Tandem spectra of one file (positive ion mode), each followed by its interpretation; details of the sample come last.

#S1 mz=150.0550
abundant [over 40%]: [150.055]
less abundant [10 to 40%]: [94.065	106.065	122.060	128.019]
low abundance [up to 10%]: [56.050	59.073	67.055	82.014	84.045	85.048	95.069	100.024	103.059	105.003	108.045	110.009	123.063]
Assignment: Assigned ions: 122.060 C7H8NO+, 108.045 C6H6NO+, 106.065 C7H8N+, 94.065 C6H8N+, 84.045 C4H6NO+, 67.055 C5H7+. The ion is C8H8NO2+. RT = 0.4 min.
Possible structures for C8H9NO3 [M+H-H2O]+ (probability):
  Pyridoxal, Cc1ncc(CO)c(C=O)c1O (0.22)
  not listed (0.78)

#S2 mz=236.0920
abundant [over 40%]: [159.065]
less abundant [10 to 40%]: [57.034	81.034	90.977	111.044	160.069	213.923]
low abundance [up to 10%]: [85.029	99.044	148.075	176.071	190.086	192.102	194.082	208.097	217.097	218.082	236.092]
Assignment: The ion is C12H14NO4+. RT = 1.4 min

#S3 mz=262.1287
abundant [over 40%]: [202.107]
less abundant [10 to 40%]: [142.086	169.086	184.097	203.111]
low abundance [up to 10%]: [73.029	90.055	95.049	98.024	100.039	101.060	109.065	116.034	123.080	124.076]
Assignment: Likely formula C11H19NO6 ([M+H]+, ion C11H20NO6+). Class: Carboxylic acids and derivatives. RT = 1.3 min.
Possible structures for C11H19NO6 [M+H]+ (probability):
  CC(=O)OCC(C)(C)C(O)C(=O)NCCC(=O)O (in silico) (0.12)
  CC(=O)OC(=O)CCNC(=O)C(O)C(C)(C)CO (0.05)
  not listed (0.83)

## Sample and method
Organism: Homo sapiens
Acquired on: Q Exactive
Material: human milk
Keywords: Human milk, Breastmilk
